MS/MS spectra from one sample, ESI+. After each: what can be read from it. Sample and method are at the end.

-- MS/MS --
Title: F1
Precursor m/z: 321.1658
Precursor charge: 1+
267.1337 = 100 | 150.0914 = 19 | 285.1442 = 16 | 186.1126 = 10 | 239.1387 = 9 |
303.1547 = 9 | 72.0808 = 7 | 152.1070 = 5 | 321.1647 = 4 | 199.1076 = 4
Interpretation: C13H25N2O7+; most likely C13H24N2O7 as [M+H]+. No structure assigned. It comes off at 253 s.
Annotated peaks: 72.0808 C4H10N+; 150.0914 C9H12NO+ loss of C4H13NO6; 152.1070 C9H14NO+ loss of C4H11NO6; 186.1126 C9H16NO3+ loss of C4H9NO4; 199.1076 C9H15N2O3+ loss of C4H10O4; 239.1387 C12H19N2O3+ loss of CH6O4; 267.1337 C13H19N2O4+ loss of 3 H2O; 285.1442 C13H21N2O5+ loss of 2 H2O; 303.1547 C13H23N2O6+ loss of H2O; 321.1647 C13H25N2O7+ (precursor)

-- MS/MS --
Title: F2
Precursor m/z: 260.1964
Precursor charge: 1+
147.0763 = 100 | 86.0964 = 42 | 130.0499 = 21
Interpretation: C12H26N3O3+; most likely C12H25N3O3 as [M+H]+. No structure assigned. Likely class: Carboxylic acids and derivatives. It comes off at 261 s.
Annotated peaks: 86.0964 C5H12N+ loss of C7H14N2O3; 130.0499 C5H8NO3+ loss of C7H18N2; 147.0763 C5H11N2O3+ loss of C7H15N

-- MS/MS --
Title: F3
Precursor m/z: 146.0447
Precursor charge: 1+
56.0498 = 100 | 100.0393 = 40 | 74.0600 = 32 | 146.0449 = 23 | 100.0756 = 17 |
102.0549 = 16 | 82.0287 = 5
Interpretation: Ion formula C5H8NO4+; adduct and structure open. Likely class: Carboxylic acids and derivatives. It comes off at 264 s.
Annotated peaks: 56.0498 C3H6N+ loss of C2H2O4; 74.0600 C3H8NO+ loss of C2O3; 82.0287 C4H4NO+ loss of CH2O2 + H2O; 100.0393 C4H6NO2+ loss of CH2O2; 102.0549 C4H8NO2+ loss of CO2; 146.0449 C5H8NO4+ (precursor)

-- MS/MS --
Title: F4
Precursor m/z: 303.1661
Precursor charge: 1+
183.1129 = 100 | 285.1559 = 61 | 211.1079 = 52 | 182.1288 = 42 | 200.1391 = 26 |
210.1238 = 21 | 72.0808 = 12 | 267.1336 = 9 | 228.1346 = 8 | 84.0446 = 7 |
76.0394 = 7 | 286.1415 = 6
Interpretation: C12H23N4O5+; most likely C12H22N4O5 as [M+H]+. No structure assigned. It comes off at 273 s.
Annotated peaks: 72.0808 C4H10N+; 76.0394 C2H6NO2+; 84.0446 C4H6NO+; 182.1288 C9H16N3O+ loss of C3H7NO4; 183.1129 C9H15N2O2+ loss of C3H8N2O3; 200.1391 C9H18N3O2+ loss of C3H5NO3; 210.1238 C10H16N3O2+ loss of C2H7NO3; 211.1079 C10H15N2O3+ loss of C2H8N2O2; 228.1346 C10H18N3O3+ loss of C2H5NO2; 285.1559 C12H21N4O4+ loss of H2O
Structure candidates for C12H22N4O5 [M+H]+, most likely first: Gln-Val-Gly, CC(C)C(NC(=O)C(N)CCC(N)=O)C(=O)NCC(=O)O, p=0.12; other, p=0.88

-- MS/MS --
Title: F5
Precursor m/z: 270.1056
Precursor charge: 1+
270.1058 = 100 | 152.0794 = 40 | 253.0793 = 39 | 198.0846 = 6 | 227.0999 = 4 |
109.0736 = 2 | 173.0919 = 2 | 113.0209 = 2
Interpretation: C9H17N3NaO5+; most likely C9H17N3O5 as [M+Na]+. No structure assigned. Likely class: Carboxylic acids and derivatives. It comes off at 283 s.
Annotated peaks: 109.0736 C4H10N2Na+ loss of C5H7NO5; 113.0209 C3H6NaO3+ loss of C6H11N3O2; 152.0794 C5H11N3NaO+ loss of C4H6O4; 173.0919 C7H13N2O3+ loss of C2H4NNaO2; 198.0846 C6H13N3NaO3+ loss of C3H4O2; 227.0999 C8H16N2NaO4+ loss of HNCO; 253.0793 C9H14N2NaO5+ loss of NH3; 270.1058 C9H17N3NaO5+ (precursor)
Structure candidates for C9H17N3O5 [M+Na]+, most likely first: CC(O)C(=O)NC(CCCNC(N)=O)C(=O)O (in silico), p=0.13; other, p=0.87

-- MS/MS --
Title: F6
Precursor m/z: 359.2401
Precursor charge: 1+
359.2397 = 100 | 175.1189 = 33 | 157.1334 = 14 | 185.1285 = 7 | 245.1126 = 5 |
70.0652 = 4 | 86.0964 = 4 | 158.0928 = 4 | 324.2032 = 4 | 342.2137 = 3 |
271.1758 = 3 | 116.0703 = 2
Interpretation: Level 3: related to the [M+H]+ ion of IIR, CCC(C)C(N)C(=O)NC(C(=O)NC(CCCN=C(N)N)C(=O)O)C(C)CC, with -C3H6 (-42.0470 Da). So [M+H]+ of C15H30N6O4. Treat the relationship as a lead only. It comes off at 291 s.
Annotated peaks: 70.0652 C4H8N+; 86.0964 C5H12N+; 116.0703 C5H10NO2+; 157.1334 C8H17N2O+; 158.0928 C6H12N3O2+; 175.1189 C6H15N4O2+ loss of C9H16N2O2; 185.1285 C9H17N2O2+ loss of C6H14N4O2; 271.1758 C12H23N4O3+ loss of C3H8N2O; 342.2137 C15H28N5O4+ loss of NH3; 359.2397 C15H31N6O4+ (precursor)

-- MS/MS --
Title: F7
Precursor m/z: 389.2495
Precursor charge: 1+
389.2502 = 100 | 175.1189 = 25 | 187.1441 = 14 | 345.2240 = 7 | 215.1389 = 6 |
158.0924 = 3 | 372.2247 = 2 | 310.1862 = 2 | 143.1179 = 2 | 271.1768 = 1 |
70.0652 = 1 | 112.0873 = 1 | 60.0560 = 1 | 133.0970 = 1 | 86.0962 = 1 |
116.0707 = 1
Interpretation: C16H33N6O5+; most likely C16H32N6O5 as [M+H]+. No structure assigned. Likely class: Polypeptides. It comes off at 292 s.
Annotated peaks: 70.0652 C4H8N+; 86.0962 C5H12N+; 112.0873 C5H10N3+; 116.0707 C5H10NO2+; 133.0970 C5H13N2O2+; 143.1179 C7H15N2O+; 158.0924 C6H12N3O2+; 175.1189 C6H15N4O2+; 187.1441 C9H19N2O2+; 215.1389 C10H19N2O3+ loss of C6H14N4O2; 271.1768 C12H23N4O3+ loss of C4H10N2O2; 310.1862 C14H24N5O3+ loss of C2H9NO2; 345.2240 C14H29N6O4+ loss of C2H4O; 372.2247 C16H30N5O5+ loss of NH3; 389.2502 C16H33N6O5+ (precursor)

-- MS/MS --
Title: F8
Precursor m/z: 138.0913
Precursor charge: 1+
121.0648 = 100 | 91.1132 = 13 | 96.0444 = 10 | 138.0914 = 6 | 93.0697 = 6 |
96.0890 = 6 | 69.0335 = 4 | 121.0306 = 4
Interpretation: [M+H]+ of C8H11NO. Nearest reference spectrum Tyramine, NCCc1ccc(O)cc1; the fit is partial, so an isomer is as likely. Alternative with the same formula: m-Tyramine (NCCc1cccc(O)c1). Class: Benzene and substituted derivatives. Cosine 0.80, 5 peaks. It comes off at 315 s.
Annotated peaks: 93.0697 C7H9+ loss of CH3NO; 121.0648 C8H9O+ loss of NH3; 138.0914 C8H12NO+ (precursor)

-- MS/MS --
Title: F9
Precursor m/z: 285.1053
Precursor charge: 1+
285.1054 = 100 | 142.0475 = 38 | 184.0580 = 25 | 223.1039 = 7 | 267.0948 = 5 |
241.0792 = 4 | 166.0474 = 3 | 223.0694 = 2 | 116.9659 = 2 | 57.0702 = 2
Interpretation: C10H18N2NaO6+; most likely C10H18N2O6 as [M+Na]+. No structure assigned. Likely class: Carboxylic acids and derivatives. It comes off at 328 s.
Annotated peaks: 57.0702 C4H9+; 142.0475 C4H9NNaO3+ loss of C6H9NO3; 166.0474 C6H9NNaO3+ loss of C4H9NO3; 184.0580 C6H11NNaO4+ loss of C4H7NO2; 223.0694 C8H12N2NaO4+ loss of C2H6O2; 241.0792 C8H14N2NaO5+ loss of C2H4O; 267.0948 C10H16N2NaO5+ loss of H2O; 285.1054 C10H18N2NaO6+ (precursor)

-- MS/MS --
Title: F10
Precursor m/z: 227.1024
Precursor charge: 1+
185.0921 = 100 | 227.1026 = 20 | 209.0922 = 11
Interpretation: Ion formula C10H15N2O4+; adduct and structure open. Likely class: Carboxylic acids and derivatives. It comes off at 330 s.
Annotated peaks: 185.0921 C8H13N2O3+ loss of C2H2O; 209.0922 C10H13N2O3+ loss of H2O; 227.1026 C10H15N2O4+ (precursor)

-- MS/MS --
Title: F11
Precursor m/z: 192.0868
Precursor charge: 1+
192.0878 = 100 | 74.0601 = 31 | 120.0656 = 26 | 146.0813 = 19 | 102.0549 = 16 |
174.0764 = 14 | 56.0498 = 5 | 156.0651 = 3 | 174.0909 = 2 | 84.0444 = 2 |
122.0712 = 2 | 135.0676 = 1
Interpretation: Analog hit: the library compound | CC(=O)NC(C(=O)O)C(C)O | [M+H]+ | delta +30.0106 | +CH2O. Formula C7H13NO5, [M+H]+. The link is tentative. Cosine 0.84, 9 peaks. It comes off at 331 s.
Annotated peaks: 56.0498 C3H6N+ loss of C4H8O5; 74.0601 C3H8NO+ loss of C4H6O4; 84.0444 C4H6NO+ loss of C3H8O4; 102.0549 C4H8NO2+ loss of C3H6O3; 120.0656 C4H10NO3+ loss of C3H4O2; 146.0813 C6H12NO3+ loss of CH2O2; 156.0651 C7H10NO3+ loss of 2 H2O; 174.0764 C7H12NO4+ loss of H2O; 192.0878 C7H14NO5+ (precursor)

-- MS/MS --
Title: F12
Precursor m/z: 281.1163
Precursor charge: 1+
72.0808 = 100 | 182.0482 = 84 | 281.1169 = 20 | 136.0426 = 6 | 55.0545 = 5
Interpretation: C10H21N2O5S+; most likely C10H20N2O5S as [M+H]+. No structure assigned. Likely class: Carboxylic acids and derivatives. It comes off at 332 s.
Annotated peaks: 55.0545 C4H7+; 72.0808 C4H10N+; 136.0426 C4H10NO2S+ loss of C6H11NO3; 182.0482 C5H12NO4S+ loss of C5H9NO; 281.1169 C10H21N2O5S+ (precursor)
Structure candidates for C10H20N2O5S [M+H]+, most likely first: CC(C)C(N)C(=O)NC(CCS(C)(=O)=O)C(=O)O (in silico), p=0.09; 2-(2-aminopentanoylamino)-4-methylsulfonylbutanoic acid, CCCC(N)C(=O)NC(CCS(C)(=O)=O)C(=O)O, p=0.06; other, p=0.85

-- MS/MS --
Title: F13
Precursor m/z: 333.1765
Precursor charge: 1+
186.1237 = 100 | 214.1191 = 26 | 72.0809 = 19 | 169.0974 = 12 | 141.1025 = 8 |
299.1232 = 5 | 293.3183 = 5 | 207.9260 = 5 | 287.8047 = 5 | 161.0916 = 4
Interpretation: C13H25N4O6+; most likely C13H24N4O6 as [M+H]+. No structure assigned. Likely class: Polypeptides. It comes off at 332 s.
Annotated peaks: 72.0809 C4H10N+; 141.1025 C7H13N2O+ loss of C6H12N2O5; 161.0916 C6H13N2O3+ loss of C7H12N2O3; 169.0974 C8H13N2O2+ loss of C5H12N2O4; 186.1237 C8H16N3O2+ loss of C5H9NO4; 214.1191 C9H16N3O3+ loss of C4H9NO3
Structure candidates for C13H24N4O6 [M+H]+, most likely first: Asn-Val-Thr, CC(C)C(NC(=O)C(N)CC(N)=O)C(=O)NC(C(=O)O)C(C)O, p=0.44; other, p=0.56

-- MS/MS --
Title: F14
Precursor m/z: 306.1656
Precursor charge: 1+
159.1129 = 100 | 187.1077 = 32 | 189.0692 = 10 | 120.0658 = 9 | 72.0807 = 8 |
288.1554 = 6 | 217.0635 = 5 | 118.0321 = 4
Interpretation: C12H24N3O6+; most likely C12H23N3O6 as [M+H]+. No structure assigned. Likely class: Carboxylic acids and derivatives. It comes off at 333 s.
Annotated peaks: 72.0807 C4H10N+; 120.0658 C4H10NO3+ loss of C8H14N2O3; 159.1129 C7H15N2O2+ loss of C5H9NO4; 187.1077 C8H15N2O3+ loss of C4H9NO3; 288.1554 C12H22N3O5+ loss of H2O
Structure candidates for C12H23N3O6 [M+H]+, most likely first: Ser-Val-Thr, CC(C)C(NC(=O)C(N)CO)C(=O)NC(C(=O)O)C(C)O, p=0.25; other, p=0.75

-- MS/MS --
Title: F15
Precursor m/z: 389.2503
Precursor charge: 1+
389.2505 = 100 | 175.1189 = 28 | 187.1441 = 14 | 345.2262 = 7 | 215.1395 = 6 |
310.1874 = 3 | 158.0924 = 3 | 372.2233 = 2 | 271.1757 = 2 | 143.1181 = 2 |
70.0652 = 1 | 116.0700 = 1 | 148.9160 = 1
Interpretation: C16H33N6O5+; most likely C16H32N6O5 as [M+H]+. No structure assigned. Likely class: Polypeptides. It comes off at 336 s.
Annotated peaks: 70.0652 C4H8N+; 116.0700 C5H10NO2+; 143.1181 C7H15N2O+; 158.0924 C6H12N3O2+; 175.1189 C6H15N4O2+; 187.1441 C9H19N2O2+; 215.1395 C10H19N2O3+ loss of C6H14N4O2; 271.1757 C12H23N4O3+ loss of C4H10N2O2; 310.1874 C14H24N5O3+ loss of C2H9NO2; 372.2233 C16H30N5O5+ loss of NH3; 389.2505 C16H33N6O5+ (precursor)

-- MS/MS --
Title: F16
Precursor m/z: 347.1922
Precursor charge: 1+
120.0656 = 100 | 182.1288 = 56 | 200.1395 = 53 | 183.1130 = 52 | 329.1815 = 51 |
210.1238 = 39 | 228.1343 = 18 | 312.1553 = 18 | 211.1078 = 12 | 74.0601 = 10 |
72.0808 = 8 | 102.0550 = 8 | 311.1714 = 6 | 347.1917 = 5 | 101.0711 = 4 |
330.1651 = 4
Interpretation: C14H27N4O6+; most likely C14H26N4O6 as [M+H]+. No structure assigned. Likely class: Carboxylic acids and derivatives. It comes off at 339 s.
Annotated peaks: 72.0808 C4H10N+; 74.0601 C3H8NO+; 101.0711 C4H9N2O+; 102.0550 C4H8NO2+; 120.0656 C4H10NO3+; 182.1288 C9H16N3O+ loss of C5H11NO5; 183.1130 C9H15N2O2+ loss of C5H12N2O4; 200.1395 C9H18N3O2+ loss of C5H9NO4; 210.1238 C10H16N3O2+ loss of C4H11NO4; 211.1078 C10H15N2O3+ loss of C4H12N2O3; 228.1343 C10H18N3O3+ loss of C4H9NO3; 311.1714 C14H23N4O4+ loss of 2 H2O; 312.1553 C14H22N3O5+ loss of H2O + NH3; 329.1815 C14H25N4O5+ loss of H2O; 330.1651 C14H24N3O6+ loss of NH3; 347.1917 C14H27N4O6+ (precursor)
Structure candidates for C14H26N4O6 [M+H]+, most likely first: Gln-Val-Thr, CC(C)C(NC(=O)C(N)CCC(N)=O)C(=O)NC(C(=O)O)C(C)O, p=0.44; other, p=0.56

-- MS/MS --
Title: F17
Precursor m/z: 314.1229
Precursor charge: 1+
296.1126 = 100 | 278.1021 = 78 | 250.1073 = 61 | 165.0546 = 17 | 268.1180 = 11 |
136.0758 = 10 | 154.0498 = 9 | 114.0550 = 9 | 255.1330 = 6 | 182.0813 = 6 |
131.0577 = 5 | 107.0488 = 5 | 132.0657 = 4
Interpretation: C14H20NO7+; most likely C14H19NO7 as [M+H]+. No structure assigned. Likely class: Carboxylic acids and derivatives. It comes off at 341 s.
Annotated peaks: 107.0488 C7H7O+; 114.0550 C5H8NO2+; 132.0657 C5H10NO3+ loss of C9H10O4; 136.0758 C8H10NO+ loss of C6H10O6; 154.0498 C7H8NO3+ loss of C7H12O4; 165.0546 C9H9O3+ loss of C5H11NO4; 182.0813 C9H12NO3+ loss of C5H8O4; 250.1073 C13H16NO4+ loss of CH2O2 + H2O; 268.1180 C13H18NO5+ loss of CH2O2; 278.1021 C14H16NO5+ loss of 2 H2O; 296.1126 C14H18NO6+ loss of H2O
Structure candidates for C14H19NO7 [M+H]+, most likely first: O=C(O)C(Cc1ccc(O)cc1)NCC1(O)OCC(O)C1O (in silico), p=0.13; O=C(O)C(Cc1ccc(O)cc1)NCC(=O)C(O)C(O)CO (in silico), p=0.06; other, p=0.81

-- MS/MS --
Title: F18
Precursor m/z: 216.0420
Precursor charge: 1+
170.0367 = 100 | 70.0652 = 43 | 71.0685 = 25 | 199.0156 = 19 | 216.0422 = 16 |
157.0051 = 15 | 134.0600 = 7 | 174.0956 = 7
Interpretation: C9H11ClNO3+; most likely C9H10ClNO3 as [M+H]+. No structure assigned. Likely class: Carboxylic acids and derivatives. It comes off at 350 s.
Annotated peaks: 70.0652 C4H8N+ loss of C5H3ClO3; 134.0600 C8H8NO+ loss of CH3ClO2; 157.0051 C7H6ClO2+ loss of C2H5NO; 170.0367 C8H9ClNO+ loss of CH2O2; 199.0156 C9H8ClO3+ loss of NH3; 216.0422 C9H11ClNO3+ (precursor)
Structure candidates for C9H10ClNO3 [M+H]+, most likely first: 3-Chlorotyrosine, NC(Cc1ccc(O)c(Cl)c1)C(=O)O, p=0.30; 2-amino-3-(2-chloro-4-hydroxyphenyl)propanoic acid, NC(Cc1ccc(O)cc1Cl)C(=O)O, p=0.05; other, p=0.65

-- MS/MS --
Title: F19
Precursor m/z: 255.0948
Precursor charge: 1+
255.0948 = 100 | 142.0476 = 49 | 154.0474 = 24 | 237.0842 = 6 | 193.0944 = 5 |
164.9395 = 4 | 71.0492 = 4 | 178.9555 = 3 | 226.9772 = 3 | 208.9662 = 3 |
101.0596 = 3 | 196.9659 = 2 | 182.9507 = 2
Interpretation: C9H16N2NaO5+; most likely C9H16N2O5 as [M+Na]+. No structure assigned. Likely class: Carboxylic acids and derivatives. It comes off at 354 s.
Annotated peaks: 71.0492 C4H7O+ loss of C5H9N2NaO4; 101.0596 C5H9O2+ loss of C4H7N2NaO3; 142.0476 C4H9NNaO3+ loss of C5H7NO2; 154.0474 C5H9NNaO3+ loss of C4H7NO2; 193.0944 C8H14N2NaO2+ loss of CH2O3; 237.0842 C9H14N2NaO4+ loss of H2O; 255.0948 C9H16N2NaO5+ (precursor)
Structure candidates for C9H16N2O5 [M+Na]+, most likely first: Hydroxyprolyl-Threonine, CC(O)C(NC(=O)C1CC(O)CN1)C(=O)O, p=0.24; 2-[[(2S)-2-acetamidopropanoyl]amino]-3-hydroxybutanoic acid, CC(=O)NC(C)C(=O)NC(C(=O)O)C(C)O (in silico), p=0.05; other, p=0.71

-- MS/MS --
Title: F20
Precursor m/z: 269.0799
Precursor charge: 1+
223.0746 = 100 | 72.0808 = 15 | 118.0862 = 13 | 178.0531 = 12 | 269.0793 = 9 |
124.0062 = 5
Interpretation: C8H17N2O6S+; most likely C8H16N2O6S as [M+H]+. No structure assigned. Likely class: Carboxylic acids and derivatives. It comes off at 363 s.
Annotated peaks: 72.0808 C4H10N+ loss of C4H7NO6S; 118.0862 C5H12NO2+ loss of C3H5NO4S; 124.0062 C2H6NO3S+ loss of C6H11NO3; 178.0531 C6H12NO3S+ loss of C2H5NO3; 223.0746 C7H15N2O4S+ loss of CH2O2; 269.0793 C8H17N2O6S+ (precursor)
Structure candidates for C8H16N2O6S [M+H]+, most likely first: CC(C)C(NC(=O)C(N)CS(=O)(=O)O)C(=O)O (in silico), p=0.19; other, p=0.81

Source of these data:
Species: Homo sapiens
Preparation in this study: UHPLC-MS/MS on Vanquish with Q-Exactive Orbitrap, positive polarity, data-dependent MS2 with different intensity/exclusion settings (IE0, IE1, IE2); pooled reference materials.
Sample metadata: material: vaginal fluid; method: LC-MS/MS positive, data-dependent MS2 setting IE0
Title: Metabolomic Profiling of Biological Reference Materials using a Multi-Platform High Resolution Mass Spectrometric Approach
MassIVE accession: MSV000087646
